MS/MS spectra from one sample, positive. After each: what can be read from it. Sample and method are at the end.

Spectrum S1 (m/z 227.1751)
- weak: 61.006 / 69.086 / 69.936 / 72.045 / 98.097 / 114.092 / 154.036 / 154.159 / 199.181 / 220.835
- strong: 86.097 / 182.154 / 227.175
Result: The ion is C12H23N2O2+. Class: Carboxylic acids and derivatives. Estimated probability 1.00. Eluted at 15.0 min.
Peak assignments: m/z 227.175 C12H23N2O2+ (precursor); m/z 199.181 C11H23N2O+ (loss of CO); m/z 182.154 C11H20NO+ (loss of CH3NO); m/z 154.159 C10H20N+ (loss of C2H3NO2); m/z 114.092 C6H12NO+ (loss of C6H11NO); m/z 98.097 C6H12N+ (loss of C6H11NO2); m/z 86.097 C5H12N+ (loss of C7H11NO2); m/z 72.045 C3H6NO+ (loss of C9H17NO)

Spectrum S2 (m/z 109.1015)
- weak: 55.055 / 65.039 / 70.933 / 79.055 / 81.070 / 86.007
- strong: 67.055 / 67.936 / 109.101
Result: The ion is C8H13+. Estimated probability 1.00. Eluted at 15.1 min.
Peak assignments: m/z 109.101 C8H13+ (precursor); m/z 81.070 C6H9+ (loss of C2H4); m/z 79.055 C6H7+ (loss of C2H6); m/z 67.055 C5H7+ (loss of C3H6); m/z 55.055 C4H7+ (loss of C4H6)

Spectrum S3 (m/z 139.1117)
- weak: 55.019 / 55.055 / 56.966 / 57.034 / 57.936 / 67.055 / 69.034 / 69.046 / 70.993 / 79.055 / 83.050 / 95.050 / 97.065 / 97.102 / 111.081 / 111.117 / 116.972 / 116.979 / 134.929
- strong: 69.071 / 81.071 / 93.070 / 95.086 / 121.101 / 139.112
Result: The ion is C9H15O+. Estimated probability 1.00. Eluted at 15.7 min.
Peak assignments: m/z 139.112 C9H15O+ (precursor); m/z 121.101 C9H13+ (loss of H2O); m/z 111.117 C8H15+ (loss of CO); m/z 111.081 C7H11O+ (loss of C2H4); m/z 97.102 C7H13+ (loss of C2H2O); m/z 97.065 C6H9O+ (loss of C3H6); m/z 95.086 C7H11+ (loss of C2H4O); m/z 95.050 C6H7O+ (loss of C3H8); m/z 93.070 C7H9+ (loss of C2H6O); m/z 83.050 C5H7O+ (loss of C4H8); m/z 81.071 C6H9+ (loss of C3H6O); m/z 79.055 C6H7+ (loss of C3H8O); m/z 69.071 C5H9+ (loss of C4H6O); m/z 69.034 C4H5O+ (loss of C5H10); m/z 67.055 C5H7+ (loss of C4H8O); m/z 57.034 C3H5O+ (loss of C6H10); m/z 55.055 C4H7+ (loss of C5H8O); m/z 55.019 C3H3O+ (loss of C6H12)

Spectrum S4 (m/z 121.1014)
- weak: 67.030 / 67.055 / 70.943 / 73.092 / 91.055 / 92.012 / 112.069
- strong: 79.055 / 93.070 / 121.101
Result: The ion is C9H13+. Estimated probability 1.00. Eluted at 15.8 min.
Peak assignments: m/z 121.101 C9H13+ (precursor); m/z 93.070 C7H9+ (loss of C2H4); m/z 91.055 C7H7+ (loss of C2H6); m/z 79.055 C6H7+ (loss of C3H6); m/z 67.055 C5H7+ (loss of C4H6)

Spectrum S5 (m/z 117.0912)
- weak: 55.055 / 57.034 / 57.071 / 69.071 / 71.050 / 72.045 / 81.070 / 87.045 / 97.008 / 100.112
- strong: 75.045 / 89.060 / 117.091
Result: Likely formula C6H12O2 ([M+H]+, ion C6H13O2+). Class: Fatty Acyls. Estimated probability 0.99. Eluted at 16.2 min.
Peak assignments: m/z 117.091 C6H13O2+ (precursor); m/z 89.060 C4H9O2+ (loss of C2H4); m/z 87.045 C4H7O2+ (loss of C2H6); m/z 81.070 C6H9+ (loss of 2 H2O); m/z 75.045 C3H7O2+ (loss of C3H6); m/z 71.050 C4H7O+ (loss of C2H6O); m/z 69.071 C5H9+ (loss of CH4O2); m/z 57.071 C4H9+ (loss of C2H4O2); m/z 57.034 C3H5O+ (loss of C3H8O); m/z 55.055 C4H7+ (loss of C2H6O2)
Chance of each structure for C6H12O2 [M+H]+: hexanoate, CCCCCC(=O)O 57%; 4-Methylvaleric acid, CC(C)CCC(=O)O 10%; 2-Methylvaleric Acid, CCCC(C)C(=O)O 5%; CCC(C)CC(=O)O 4%; other 24%

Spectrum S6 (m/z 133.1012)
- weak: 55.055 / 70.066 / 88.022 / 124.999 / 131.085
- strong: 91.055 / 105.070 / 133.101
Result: The ion is C10H13+. Estimated probability 1.00. Eluted at 17.4 min.
Peak assignments: m/z 133.101 C10H13+ (precursor); m/z 105.070 C8H9+ (loss of C2H4); m/z 91.055 C7H7+ (loss of C3H6)

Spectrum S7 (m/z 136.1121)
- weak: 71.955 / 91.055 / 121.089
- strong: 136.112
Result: The ion is C9H14N+. Estimated probability 1.00. Eluted at 18.7 min.
Peak assignments: m/z 136.112 C9H14N+ (precursor); m/z 121.089 C8H11N+•; m/z 91.055 C7H7+ (loss of C2H7N)

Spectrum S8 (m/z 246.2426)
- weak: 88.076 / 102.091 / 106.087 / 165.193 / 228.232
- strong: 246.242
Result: Likely formula C14H31NO2 ([M+H]+, ion C14H32NO2+). Estimated probability 0.96. Eluted at 19.1 min.
Peak assignments: m/z 246.242 C14H32NO2+ (precursor); m/z 106.087 C4H12NO2+ (loss of C10H20); m/z 102.091 C5H12NO+ (loss of C9H20O); m/z 88.076 C4H10NO+ (loss of C10H22O)
Chance of each structure: 2-[decyl(2-hydroxyethyl)amino]ethanol, CCCCCCCCCCN(CCO)CCO as [M+H]+ 44%; Myristic acid, CCCCCCCCCCCCCC(=O)O as [M+NH4]+ 8%; other 48%

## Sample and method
Instrument: Q Exactive
This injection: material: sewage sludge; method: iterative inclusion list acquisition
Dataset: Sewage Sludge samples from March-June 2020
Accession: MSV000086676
